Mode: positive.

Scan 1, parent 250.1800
81.070 5 C6H9+ loss of C9H15NO2
95.085 11 C7H11+ loss of C8H13NO2
110.096 4 C7H12N+ loss of C8H12O2
126.022 8
133.101 4
150.091 4 C9H12NO+ loss of C6H12O
206.154 6 C13H20NO+ loss of C2H4O
222.185 24 C14H24NO+ loss of CO
232.170 7 C15H22NO+ loss of H2O
250.180 100 C15H24NO2+ precursor
Annotation: Composition C15H24NO2+; not identified further. It comes off at 6.1 min.

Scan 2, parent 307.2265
71.086 7 C5H11+
81.070 6 C6H9+
95.085 8 C7H11+
99.080 6 C6H11O+
109.065 21 C7H9O+ loss of C12H22O2
165.127 100 C11H17O+ loss of C8H14O2
251.164 8 C15H23O3+ loss of C4H8
261.221 5 C18H29O+ loss of CH2O2
289.216 17 C19H29O2+ loss of H2O
307.226 63 C19H31O3+ precursor
Annotation: Composition C19H31O3+; not identified further. It comes off at 6.2 min.

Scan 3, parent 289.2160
105.070 23 C8H9+ loss of C11H20O2
107.085 21 C8H11+ loss of C11H18O2
119.085 24 C9H11+ loss of C10H18O2
121.065 21 C8H9O+ loss of C11H20O
135.080 16 C9H11O+ loss of C10H18O
161.132 18 C12H17+ loss of C7H12O2
163.112 18 C11H15O+ loss of C8H14O
177.127 33 C12H17O+ loss of C7H12O
261.221 30 C18H29O+ loss of CO
289.216 100 C19H29O2+ precursor
Annotation: Composition C19H29O2+; not identified further. It comes off at 6.2 min.

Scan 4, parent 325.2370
71.086 25 C5H11+
81.070 20 C6H9+
95.085 19 C7H11+
99.080 24 C6H11O+
109.065 16 C7H9O+
165.127 70 C11H17O+ loss of C8H16O3
181.158 20 C12H21O+ loss of C7H12O3
261.221 25 C18H29O+ loss of CH2O2 + H2O
289.216 52 C19H29O2+ loss of 2 H2O
307.226 100 C19H31O3+ loss of H2O
Annotation: Level 3: related to FA 18:2;O, with +CO (+27.9949 Da). So [M+H]+ of C19H32O4. The link is tentative. It comes off at 6.2 min.

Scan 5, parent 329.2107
81.070 24 C6H9+
93.070 23 C7H9+
95.085 22 C7H11+
107.085 24 C8H11+
121.065 16 C8H9O+
121.101 22
135.080 51 C9H11O+ loss of C12H18O2
149.096 40 C10H13O+ loss of C11H16O2
311.200 89 C21H27O2+ loss of H2O
329.210 100 C21H29O3+ precursor
Annotation: Composition C21H29O3+; not identified further. It comes off at 6.2 min.

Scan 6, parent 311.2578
55.055 31 C4H7+
57.034 26 C3H5O+
67.055 29 C5H7+
69.070 63 C5H9+
81.070 50 C6H9+
83.086 49 C6H11+
95.086 46 C7H11+
97.101 38 C7H13+
121.101 31
311.258 100 C19H35O3+ precursor
Annotation: Composition C19H35O3+; not identified further. Likely class: Glycerolipids. It comes off at 6.2 min.

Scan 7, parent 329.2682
69.070 50 C5H9+
81.070 77 C6H9+
83.086 55 C6H11+
95.085 60 C7H11+
97.101 43 C7H13+
107.085 44 C8H11+
121.101 100
135.117 81
219.211 79 C16H27+ loss of C3H10O4
237.221 48 C16H29O+ loss of C3H8O3
Annotation: Ion C19H37O4+, likely [M+H]+ of C19H36O4; structure open. Likely class: Glycerolipids. It comes off at 6.2 min.

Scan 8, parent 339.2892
55.055 23 C4H7+
67.055 21 C5H7+
69.070 45 C5H9+
81.070 32 C6H9+
83.086 39 C6H11+
95.086 38 C7H11+
97.101 24 C7H13+
109.101 20 C8H13+
121.101 14
339.290 100 C21H39O3+ precursor
Annotation: Composition C21H39O3+; not identified further. Likely class: Glycerolipids. It comes off at 6.3 min.

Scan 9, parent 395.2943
81.070 26 C6H9+
95.085 43 C7H11+
107.086 17 C8H11+
109.101 32 C8H13+
121.101 19
123.117 21
135.117 18
163.148 17 C12H19+
377.284 23 C27H37O+ loss of H2O
395.295 100 C27H39O2+ precursor
Annotation: Composition C27H39O2+; not identified further. It comes off at 6.3 min.
Possible structures for C27H40O3 [M+H-H2O]+ (probability): C=C1CCC2C(C)(CCC3C(C)(C)CCCC32C)C1CC(OC(C)=O)c1ccoc1: 0.14 | CCC1(C)CCCC2(C)C1CCC1(C)C2CC(O)C2(C)C3=C(C=CC12)C(C)OC3=O (in silico): 0.03 | other: 0.83

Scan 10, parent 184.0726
60.081 11 C3H10N+ loss of C2H5O4P
86.096 62 C5H12N+ loss of H3PO4
98.984 2
125.000 39 C2H6O4P+ loss of C3H9N
184.073 100 C5H15NO4P+ precursor
Annotation: Composition C5H15NO4P+; not identified further. It comes off at 6.3 min.

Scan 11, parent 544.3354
69.070 8 C5H9+
81.070 6 C6H9+
83.086 7 C6H11+
86.097 38 C5H12N+
95.086 10 C7H11+
97.101 6 C7H13+
146.982 100 C2H5NaO4P+
339.289 31 C21H39O3+
485.264 34 C23H43NaO7P+ loss of C3H9N
544.336 11 C26H52NNaO7P+ precursor
Annotation: [M+Na]+ of LPC 18:1, C26H52NO7P. It comes off at 6.3 min.

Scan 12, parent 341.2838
81.070 14 C6H9+
95.086 24 C7H11+
109.101 19 C8H13+
121.101 13
123.117 15
161.132 15 C12H17+ loss of C12H20O
177.164 26 C13H21+ loss of C11H16O
203.179 25 C15H23+ loss of C9H14O
323.274 34 C24H35+ loss of H2O
341.283 100 C24H37O+ precursor
Annotation: Composition C24H37O+; not identified further. It comes off at 6.4 min.

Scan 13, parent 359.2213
93.070 16 C7H9+
119.085 16 C9H11+
121.065 36 C8H9O+
135.080 100 C9H11O+
145.101 15 C11H13+
147.080 16 C10H11O+
161.096 18 C11H13O+ loss of C11H18O3
163.112 17 C11H15O+ loss of C11H16O3
327.195 14 C21H27O3+ loss of CH4O
359.221 37 C22H31O4+ precursor
Annotation: Composition C22H31O4+; not identified further. It comes off at 6.4 min.

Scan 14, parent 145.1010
91.054 5 C7H7+ loss of C4H6
105.070 13 C8H9+ loss of C3H4
115.054 1 C9H7+ loss of C2H6
117.070 15 C9H9+ loss of C2H4
121.966 2
122.019 1
129.070 1 C10H9+ loss of CH4
130.078 9 C10H10+•
143.085 4
145.101 100 C11H13+ precursor
Annotation: Composition C11H13+; not identified further. It comes off at 6.5 min.

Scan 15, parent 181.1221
79.054 21 C6H7+ loss of C5H10O2
81.034 100 C5H5O+ loss of C6H12O
81.070 42 C6H9+ loss of C5H8O2
93.070 28 C7H9+ loss of C4H8O2
95.049 16 C6H7O+ loss of C5H10O
99.080 18 C6H11O+ loss of C5H6O
107.049 19 C7H7O+ loss of C4H10O
107.085 20 C8H11+ loss of C3H6O2
135.080 18 C9H11O+ loss of C2H6O
137.096 22 C9H13O+ loss of C2H4O
Annotation: Composition C11H17O2+; not identified further. It comes off at 6.5 min.

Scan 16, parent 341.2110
95.086 28 C7H11+
131.085 20 C10H11+
145.101 27 C11H13+ loss of C11H16O3
157.101 31 C12H13+ loss of C10H16O3
171.117 22 C13H15+ loss of C9H14O3
199.148 23 C15H19+ loss of C7H10O3
213.164 100 C16H21+ loss of C6H8O3
263.179 30 C20H23+ loss of C2H6O3
309.185 45 C21H25O2+ loss of CH4O
341.211 83 C22H29O3+ precursor
Annotation: Composition C22H29O3+; not identified further. It comes off at 6.5 min.

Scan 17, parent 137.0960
67.055 29 C5H7+ loss of C4H6O
79.054 9 C6H7+ loss of C3H6O
81.034 56 C5H5O+ loss of C4H8
81.070 21 C6H9+ loss of C3H4O
91.054 19 C7H7+ loss of C2H6O
93.070 37 C7H9+ loss of C2H4O
95.086 25 C7H11+ loss of C2H2O
109.101 29 C8H13+ loss of CO
119.086 21 C9H11+ loss of H2O
137.096 100 C9H13O+ precursor
Annotation: Composition C9H13O+; not identified further. May be an in-source fragment of scan 15. It comes off at 6.5 min.

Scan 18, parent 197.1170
69.070 17 C5H9+ loss of C6H8O3
93.070 100 C7H9+ loss of C4H8O3
109.101 47 C8H13+ loss of C3H4O3
111.080 10 C7H11O+ loss of C4H6O2
119.085 53 C9H11+ loss of C2H6O3
137.096 44 C9H13O+ loss of C2H4O2
141.055 9 C7H9O3+ loss of C4H8
165.091 18 C10H13O2+ loss of CH4O
169.101 10
197.116 10 C11H17O3+ precursor
Annotation: Composition C11H17O3+; not identified further. It comes off at 6.5 min.

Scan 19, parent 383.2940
81.070 23 C6H9+
95.085 34 C7H11+
109.101 30 C8H13+
117.070 23 C9H9+
131.086 32 C10H11+
137.132 30 C10H17+
159.080 33 C11H11O+
323.273 28 C24H35+ loss of C2H4O2
365.284 28 C26H37O+ loss of H2O
383.294 100 C26H39O2+ precursor
Annotation: Composition C26H39O2+; not identified further. It comes off at 6.5 min.

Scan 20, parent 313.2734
57.034 26 C3H5O+
57.070 80 C4H9+
69.070 15 C5H9+
71.086 64 C5H11+
81.070 24 C6H9+
83.086 21 C6H11+
85.101 40 C6H13+
95.085 37 C7H11+
109.101 20 C8H13+
313.274 100 C19H37O3+ precursor
Annotation: Composition C19H37O3+; not identified further. Likely class: Glycerolipids. It comes off at 6.6 min.

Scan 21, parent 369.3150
81.070 26 C6H9+
95.085 36 C7H11+
107.086 20 C8H11+
109.101 22 C8H13+
121.101 17
133.101 15
135.117 17
177.164 20 C13H21+ loss of C13H20O
351.308 17
369.316 100 C26H41O+ precursor
Annotation: Composition C26H41O+; not identified further. It comes off at 6.6 min.

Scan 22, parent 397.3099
81.070 30 C6H9+
95.085 62 C7H11+
109.101 44 C8H13+
121.101 24
123.117 27
163.148 25 C12H19+
205.195 24 C15H25+ loss of C12H16O2
337.289 50 C25H37+ loss of C2H4O2
379.299 53 C27H39O+ loss of H2O
397.312 100 C27H41O2+ precursor
Annotation: Composition C27H41O2+; not identified further. It comes off at 6.7 min.

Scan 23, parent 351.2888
67.055 42 C5H7+
81.070 73 C6H9+
93.070 41 C7H9+
95.085 72 C7H11+
107.085 37 C8H11+
109.101 42 C8H13+
121.101 57
135.117 33
149.132 34 C11H17+
333.279 100 C22H37O2+ loss of H2O
Annotation: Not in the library, but it fragments like FA 18:2;O offset by +54.0470 = +C4H6. That gives C22H38O3 ([M+H]+). Treat the relationship as a lead only. It comes off at 6.7 min.

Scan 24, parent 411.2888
81.070 29 C6H9+
95.085 48 C7H11+
107.085 19 C8H11+
109.101 32 C8H13+
121.101 18
123.117 24
243.210 23 C18H27+ loss of C9H12O3
365.284 25 C26H37O+ loss of CH2O2
393.278 70 C27H37O2+ loss of H2O
411.289 100 C27H39O3+ precursor
Annotation: Composition C27H39O3+; not identified further. It comes off at 6.7 min.

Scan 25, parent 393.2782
81.070 20 C6H9+
95.085 30 C7H11+
109.101 17 C8H13+
123.117 15
137.060 26 C8H9O2+
163.148 14 C12H19+
241.122 19 C16H17O2+ loss of C11H20
255.138 18 C17H19O2+ loss of C10H18
365.284 17 C26H37O+ loss of CO
393.278 100 C27H37O2+ precursor
Annotation: Composition C27H37O2+; not identified further. Co-elutes with scan 24, which gives this ion as a fragment: possibly formed in the source. It comes off at 6.7 min.

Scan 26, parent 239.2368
55.055 14 C4H7+ loss of C12H24O
57.070 100 C4H9+ loss of C12H22O
67.055 30 C5H7+ loss of C11H24O
69.070 21 C5H9+ loss of C11H22O
71.086 69 C5H11+ loss of C11H20O
81.070 41 C6H9+ loss of C10H22O
83.086 26 C6H11+ loss of C10H20O
85.101 39 C6H13+ loss of C10H18O
95.085 69 C7H11+ loss of C9H20O
109.101 30 C8H13+ loss of C8H18O
Annotation: Composition C16H31O+; not identified further. Likely class: Fatty Acyls. It comes off at 6.7 min.

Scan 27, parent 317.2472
69.070 21 C5H9+
93.070 18 C7H9+
105.070 28 C8H9+
119.085 34 C9H11+ loss of C12H22O2
133.101 19
135.080 17 C9H11O+ loss of C12H22O
161.132 20 C12H17+ loss of C9H16O2
163.112 17 C11H15O+ loss of C10H18O
177.127 27 C12H17O+ loss of C9H16O
317.247 100 C21H33O2+ precursor
Annotation: Composition C21H33O2+; not identified further. It comes off at 6.8 min.

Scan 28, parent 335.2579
67.055 9 C5H7+
69.070 8 C5H9+
71.086 8 C5H11+
81.070 15 C6H9+
95.085 14 C7H11+
109.065 20 C7H9O+
109.101 8 C8H13+
165.127 100 C11H17O+ loss of C10H18O2
317.248 28 C21H33O2+ loss of H2O
335.258 54 C21H35O3+ precursor
Annotation: Composition C21H35O3+; not identified further. It comes off at 6.8 min.

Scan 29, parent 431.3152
81.070 38 C6H9+
95.085 76 C7H11+
109.101 58 C8H13+
123.117 35
151.148 29 C11H19+
177.164 37 C13H21+
207.101 35 C12H15O3+
395.294 34 C27H39O2+ loss of 2 H2O
413.304 50 C27H41O3+ loss of H2O
431.315 100 C27H43O4+ precursor
Annotation: Ion C27H43O4+, likely [M+H]+ of C27H42O4; structure open. It comes off at 6.8 min.

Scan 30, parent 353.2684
69.070 27 C5H9+
71.086 31 C5H11+
81.070 40 C6H9+
95.085 42 C7H11+
99.080 24 C6H11O+
109.101 26 C8H13+
165.127 79 C11H17O+ loss of C10H20O3
289.252 28 C20H33O+ loss of CH2O2 + H2O
317.248 94 C21H33O2+ loss of 2 H2O
335.258 100 C21H35O3+ loss of H2O
Annotation: Level 3: related to FA 18:2;O, with +C3H4O (+56.0262 Da). Formula C21H36O4, [M+H]+. The scaffold is a hypothesis. It comes off at 6.8 min.

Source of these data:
Source given for the study: environmental samples
Instrument: Q Exactive
Method: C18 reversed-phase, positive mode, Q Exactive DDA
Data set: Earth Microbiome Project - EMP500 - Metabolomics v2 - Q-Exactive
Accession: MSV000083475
